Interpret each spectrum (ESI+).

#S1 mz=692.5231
strong (>30%): 551.503 [C35H67O4+ loss of C2H8NO4P]
medium (5-30%): 95.086 [C7H11+] 81.070 [C6H9+] 97.101 [C7H13+] 109.101 [C8H13+] 83.086 [C6H11+] 111.117 [C8H15+] 537.491 [C34H65O4+ loss of C3H10NO4P] 123.117 [C9H15+]
weak (<5%): 268.262 229.195 327.287 110.895 137.132 296.991 78.927
Annotation?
Fragments are those of a phosphatidylethanolamine. Mass fits PE 32:0, C37H74NO8P, as [M+H]+. Elutes at 5.0 min.

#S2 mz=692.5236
strong (>30%): 551.504 [C35H67O4+ loss of C2H8NO4P]
medium (5-30%): 95.086 [C7H11+] 81.070 [C6H9+] 109.101 [C8H13+] 537.487 [C34H65O4+ loss of C3H10NO4P] 97.101 [C7H13+] 83.086 [C6H11+] 111.117 [C8H15+] 85.101 [C6H13+] 123.117 [C9H15+]
weak (<5%): 268.264 137.133 125.132 592.162
Best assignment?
Level 3: PE 32:0 | C37H74NO8P | [M+H]+. Elutes at 5.1 min.

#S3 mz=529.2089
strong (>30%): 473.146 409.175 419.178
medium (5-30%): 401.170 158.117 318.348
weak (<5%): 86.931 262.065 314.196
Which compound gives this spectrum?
No confident match or formula. Elutes at 5.1 min.

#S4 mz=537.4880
strong (>30%): 537.488 [C34H65O4+ (precursor)] 95.086 [C7H11+] 81.070 [C6H9+]
medium (5-30%): 109.101 [C8H13+] 83.086 [C6H11+] 97.101 [C7H13+] 123.117 [C9H15+] 85.101 [C6H13+] 111.117 [C8H15+]
weak (<5%): 137.133 [C10H17+] 229.081
What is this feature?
Formula only (level 4): ion C34H65O4+; adduct uncertain. Elutes at 4.9 min.

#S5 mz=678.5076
strong (>30%): 537.488 [C34H65O4+ loss of C2H8NO4P]
medium (5-30%): 95.086 [C7H11+] 81.070 [C6H9+] 109.101 [C8H13+] 83.086 [C6H11+] 97.101 [C7H13+] 123.117 [C9H15+] 85.101 [C6H13+] 111.117 [C8H15+]
weak (<5%): 268.263 [C17H34NO+] 137.133 523.476 125.132 151.148 447.346
Identity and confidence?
[M+H]+ of PE 31:0, C36H72NO8P (rule-based lipid annotation). Elutes at 5.1 min.

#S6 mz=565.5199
strong (>30%): 565.520 [C36H69O4+ (precursor)] 95.086 [C7H11+] 81.070 [C6H9+]
medium (5-30%): 109.101 [C8H13+] 83.086 [C6H11+] 85.101 [C6H13+] 97.101 [C7H13+] 123.117 [C9H15+] 111.117 [C8H15+] 137.133 [C10H17+]
weak (<5%): 447.346 151.149 [C11H19+] 267.268 [C18H35O+] 464.693
What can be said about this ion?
Composition C36H69O4+; not identified further. Elutes at 5.0 min.

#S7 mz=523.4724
strong (>30%): 523.473 [C33H63O4+ (precursor)] 95.086 [C7H11+] 81.070 [C6H9+]
medium (5-30%): 109.101 [C8H13+] 83.086 [C6H11+] 97.101 [C7H13+] 85.101 [C6H13+] 123.117 [C9H15+] 111.117 [C8H15+] 137.133 [C10H17+] 447.347 125.133 [C9H17+] 151.149 [C11H19+]
weak (<5%): 448.350 317.237 225.223 397.458 202.073 327.802
Annotation?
Best ion formula, uncertain: C33H63O4+. Elutes at 5.1 min.

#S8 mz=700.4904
strong (>30%): 164.008 [C2H8NNaO4P+] 120.966 559.469 [C34H64NaO4+ loss of C2H8NO4P] 537.488 700.485 [C36H72NNaO8P+ (precursor)]
medium (5-30%): 657.447 [C34H67NaO8P+ loss of C2H5N] 95.086 [C7H11+]
weak (<5%): 691.245 109.102 [C8H13+] 276.038
Annotation?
Likely formula C36H72NO8P ([M+Na]+, ion C36H72NNaO8P+). Likely class: Glycerophospholipids. Elutes at 5.0 min.

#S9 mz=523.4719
strong (>30%): 523.473 [C33H63O4+ (precursor)] 95.086 [C7H11+] 81.070 [C6H9+]
medium (5-30%): 109.101 [C8H13+] 83.086 [C6H11+] 111.117 [C8H15+] 123.117 [C9H15+] 97.101 [C7H13+] 85.101 [C6H13+] 137.133 [C10H17+]
weak (<5%): 447.346 125.133 [C9H17+] 207.211 [C15H27+] 151.149 [C11H19+] 257.142 99.080 103.112 105.033 151.029
Identity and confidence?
Best ion formula, uncertain: C33H63O4+. Elutes at 5.0 min.

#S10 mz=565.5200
strong (>30%): 565.520 [C36H69O4+ (precursor)] 95.086 [C7H11+] 81.070 [C6H9+]
medium (5-30%): 109.101 [C8H13+] 97.101 [C7H13+] 83.086 [C6H11+] 85.101 [C6H13+] 123.117 [C9H15+] 111.117 [C8H15+]
weak (<5%): 383.003 151.149 [C11H19+] 409.151 93.128 151.942
What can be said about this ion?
Best ion formula, uncertain: C36H69O4+. Elutes at 4.9 min.

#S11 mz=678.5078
strong (>30%): 537.488 [C34H65O4+ loss of C2H8NO4P]
medium (5-30%): 95.086 [C7H11+] 81.070 [C6H9+] 109.101 [C8H13+] 83.086 [C6H11+] 85.101 [C6H13+] 97.101 [C7H13+] 123.117 [C9H15+]
weak (<5%): 268.263 [C17H34NO+] 111.117 [C8H15+] 137.132 523.472
Best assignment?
Level 3: PE 31:0 | C36H72NO8P | [M+H]+. Elutes at 4.9 min.

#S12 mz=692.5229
strong (>30%): 551.504 [C35H67O4+ loss of C2H8NO4P]
medium (5-30%): 95.086 [C7H11+] 81.070 [C6H9+] 537.488 [C34H65O4+ loss of C3H10NO4P] 83.086 [C6H11+] 97.101 [C7H13+] 109.102 [C8H13+]
weak (<5%): 85.101 [C6H13+] 123.117 268.263 111.117 332.149 598.696 383.205 105.874 542.863
Best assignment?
Level 3: PE 32:0 | C37H74NO8P | [M+H]+. Elutes at 5.0 min.

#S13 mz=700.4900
strong (>30%): 164.009 [C2H8NNaO4P+] 120.966 559.472 [C34H64NaO4+ loss of C2H8NO4P]
medium (5-30%): 537.488 700.491 [C36H72NNaO8P+ (precursor)] 657.443 95.085 [C7H11+]
weak (<5%): 298.726 401.207 [C18H35NaO6P+] 123.117 208.902 127.089 97.101
What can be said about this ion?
Likely formula C36H72NO8P ([M+Na]+, ion C36H72NNaO8P+). Elutes at 5.1 min.

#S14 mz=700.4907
strong (>30%): 164.009 [C2H8NNaO4P+] 120.966 537.487 559.471 [C34H64NaO4+ loss of C2H8NO4P]
medium (5-30%): 700.492 [C36H72NNaO8P+ (precursor)] 657.451 [C34H67NaO8P+ loss of C2H5N] 95.086 [C7H11+] 109.101 [C8H13+]
weak (<5%): 83.086 [C6H11+] 81.070 [C6H9+] 401.206 85.101 145.998 421.072 427.048 473.673 544.736 283.914 283.139 188.973
Best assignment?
Likely formula C36H72NO8P ([M+Na]+, ion C36H72NNaO8P+). Elutes at 5.1 min.

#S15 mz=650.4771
strong (>30%): 509.457 [C32H61O4+ loss of C2H8NO4P]
medium (5-30%): 95.086 [C7H11+] 81.070 [C6H9+] 109.101 [C8H13+] 97.101 [C7H13+] 83.086 [C6H11+] 123.117 [C9H15+] 85.101 [C6H13+]
weak (<5%): 111.117
Best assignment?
Fragments are those of a phosphatidylethanolamine. Mass fits PE 29:0, C34H68NO8P, as [M+H]+. Elutes at 5.1 min.

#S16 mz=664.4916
strong (>30%): 523.472 [C33H63O4+ loss of C2H8NO4P]
medium (5-30%): 95.086 [C7H11+] 81.070 [C6H9+] 109.101 [C8H13+] 85.101 [C6H13+] 123.117 [C9H15+]
weak (<5%): 97.102 [C7H13+] 111.116 268.261 83.086 496.276 552.332 175.905 602.029 303.329 368.891
Annotation?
phosphatidylethanolamine; PE 30:0; C35H70NO8P; [M+H]+. Elutes at 5.1 min.

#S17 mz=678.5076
strong (>30%): 537.488 [C34H65O4+ loss of C2H8NO4P]
medium (5-30%): 95.086 [C7H11+] 81.070 [C6H9+] 109.101 [C8H13+] 83.086 [C6H11+] 97.101 [C7H13+] 123.117 [C9H15+] 85.101 [C6H13+] 111.117 [C8H15+]
weak (<5%): 268.265 [C17H34NO+] 137.133 [C10H17+] 523.473 313.273
What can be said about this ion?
Fragments are those of a phosphatidylethanolamine. Mass fits PE 31:0, C36H72NO8P, as [M+H]+. Elutes at 5.0 min.

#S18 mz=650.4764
strong (>30%): 509.457 [C32H61O4+ loss of C2H8NO4P]
medium (5-30%): 95.086 [C7H11+] 81.070 [C6H9+] 109.101 [C8H13+] 97.101 [C7H13+] 85.102 [C6H13+] 83.086 [C6H11+]
weak (<5%): 123.117 [C9H15+] 254.249 [C16H32NO+] 137.133 111.117 455.728
What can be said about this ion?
Level 3: PE 29:0 | C34H68NO8P | [M+H]+. Elutes at 5.0 min.

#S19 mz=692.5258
strong (>30%): 551.504 [C35H67O4+ loss of C2H8NO4P]
medium (5-30%): 95.085 [C7H11+] 81.070 [C6H9+] 109.101 [C8H13+] 83.086 [C6H11+] 97.101 [C7H13+] 537.491 [C34H65O4+ loss of C3H10NO4P]
weak (<5%): 123.117 85.101 111.117 137.133 183.130 230.023 137.098 238.265 423.151
Best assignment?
Lipid: PE 32:0 (C37H74NO8P, [M+H]+). Elutes at 5.0 min.

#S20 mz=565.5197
strong (>30%): 565.520 [C36H69O4+ (precursor)] 95.086 [C7H11+]
medium (5-30%): 81.070 [C6H9+] 109.101 [C8H13+] 85.101 [C6H13+] 83.086 [C6H11+] 97.101 [C7H13+] 111.117 [C8H15+] 123.117 [C9H15+] 137.133 [C10H17+]
weak (<5%): 447.349 151.149 [C11H19+] 207.211 [C15H27+] 125.133 267.269 99.117 241.282 186.019 495.463 99.081 139.148 79.055 249.259 398.333 155.849 288.191
What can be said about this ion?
Best ion formula, uncertain: C36H69O4+. Elutes at 5.1 min.

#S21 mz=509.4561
strong (>30%): 509.456 [C32H61O4+ (precursor)]
medium (5-30%): 95.085 [C7H11+] 81.070 [C6H9+] 109.101 [C8H13+] 123.117 [C9H15+] 97.101 [C7H13+] 83.086 [C6H11+] 137.133 [C10H17+] 85.101 [C6H13+] 111.117 [C8H15+]
weak (<5%): 184.927
Best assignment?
Best ion formula, uncertain: C32H61O4+. May be an in-source fragment. Elutes at 5.1 min.

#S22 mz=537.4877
strong (>30%): 537.488 [C34H65O4+ (precursor)] 95.086 [C7H11+] 81.070 [C6H9+]
medium (5-30%): 109.101 [C8H13+] 83.086 [C6H11+] 97.101 [C7H13+] 85.101 [C6H13+] 123.117 [C9H15+] 111.117 [C8H15+] 137.133 [C10H17+] 447.348
weak (<5%): 125.133 [C9H17+] 151.149 [C11H19+] 99.081 [C6H11O+] 330.929 165.899 97.939
What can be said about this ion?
Precursor ion composition C34H65O4+; no structure assigned. Co-elutes with S17, which gives this ion as a fragment: possibly formed in the source. Elutes at 5.1 min.

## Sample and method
Organism: Bacillus subtilis
Mass spectrometer: Q Exactive
Run details: medium: LB
Data set: Bacilus subtilis fungus interaction II
Tags: B. subtilis, non-targted metabolomics, Microbe-Microbe interaction, Chemical Ecology
